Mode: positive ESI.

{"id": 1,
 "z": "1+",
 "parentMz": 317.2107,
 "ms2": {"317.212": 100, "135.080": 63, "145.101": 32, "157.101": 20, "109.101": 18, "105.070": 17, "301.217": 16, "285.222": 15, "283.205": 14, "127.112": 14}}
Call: The ion is C20H29O3+. (p = 1.00). RT = 11.6 min.
Peak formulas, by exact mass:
- m/z 105.070 C8H9+
- m/z 109.101 C8H13+
- m/z 135.080 C9H11O+
- m/z 317.212 C20H29O3+ (precursor)

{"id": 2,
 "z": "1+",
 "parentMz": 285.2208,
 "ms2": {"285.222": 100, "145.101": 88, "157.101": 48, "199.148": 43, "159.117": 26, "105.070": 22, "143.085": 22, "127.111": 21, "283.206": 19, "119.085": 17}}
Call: The ion is C20H29O+. (p = 1.00). RT = 11.5 min.
Peak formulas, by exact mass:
- m/z 105.070 C8H9+
- m/z 119.085 C9H11+
- m/z 285.222 C20H29O+ (precursor)

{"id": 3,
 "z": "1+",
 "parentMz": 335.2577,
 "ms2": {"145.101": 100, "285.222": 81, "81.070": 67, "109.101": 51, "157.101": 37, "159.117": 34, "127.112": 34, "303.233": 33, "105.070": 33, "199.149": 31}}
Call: The ion is C21H35O3+. (p = 1.00). RT = 11.5 min.
Peak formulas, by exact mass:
- m/z 81.070 C6H9+
- m/z 105.070 C8H9+
- m/z 109.101 C8H13+

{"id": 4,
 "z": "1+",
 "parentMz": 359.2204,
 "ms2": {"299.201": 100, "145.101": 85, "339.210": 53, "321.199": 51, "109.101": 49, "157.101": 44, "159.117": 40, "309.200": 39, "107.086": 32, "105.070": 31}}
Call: The ion is C22H31O4+. (p = 1.00). RT = 11.5 min.
Peak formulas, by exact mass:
- m/z 105.070 C8H9+
- m/z 107.086 C8H11+
- m/z 109.101 C8H13+
- m/z 299.201 C20H27O2+

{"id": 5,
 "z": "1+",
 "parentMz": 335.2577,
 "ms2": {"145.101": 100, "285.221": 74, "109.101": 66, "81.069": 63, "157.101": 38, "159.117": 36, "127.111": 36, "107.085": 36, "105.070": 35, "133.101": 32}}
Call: The ion is C21H35O3+. (p = 1.00). RT = 11.5 min.
Peak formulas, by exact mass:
- m/z 81.069 C6H9+
- m/z 105.070 C8H9+
- m/z 107.085 C8H11+
- m/z 109.101 C8H13+
- m/z 285.221 C20H29O+

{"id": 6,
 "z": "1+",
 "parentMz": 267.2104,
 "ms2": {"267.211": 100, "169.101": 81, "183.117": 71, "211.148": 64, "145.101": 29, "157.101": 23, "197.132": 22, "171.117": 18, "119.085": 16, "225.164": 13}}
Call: The ion is C20H27+. (p = 1.00). RT = 11.5 min.
Peak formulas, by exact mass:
- m/z 119.085 C9H11+
- m/z 225.164 C17H21+
- m/z 267.211 C20H27+ (precursor)

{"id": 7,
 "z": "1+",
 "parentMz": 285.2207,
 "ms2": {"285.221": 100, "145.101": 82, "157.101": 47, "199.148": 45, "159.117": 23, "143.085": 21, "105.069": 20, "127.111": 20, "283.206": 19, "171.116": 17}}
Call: The ion is C20H29O+. (p = 1.00). RT = 11.5 min.
Peak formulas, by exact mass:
- m/z 105.069 C8H9+
- m/z 285.221 C20H29O+ (precursor)

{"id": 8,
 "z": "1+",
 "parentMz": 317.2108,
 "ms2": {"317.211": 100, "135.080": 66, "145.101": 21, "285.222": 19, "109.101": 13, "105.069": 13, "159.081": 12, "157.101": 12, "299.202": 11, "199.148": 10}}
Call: The ion is C20H29O3+. (p = 1.00). RT = 11.5 min.
Peak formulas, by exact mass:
- m/z 105.069 C8H9+
- m/z 109.101 C8H13+
- m/z 135.080 C9H11O+
- m/z 159.081 C11H11O+
- m/z 317.211 C20H29O3+ (precursor)

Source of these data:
Organism or sample type: Dictyota pinnatifida
Acquired on: impact II
Preparation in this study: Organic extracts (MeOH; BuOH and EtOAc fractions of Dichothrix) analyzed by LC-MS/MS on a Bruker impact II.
Project: Sea Urchin Feeding studies
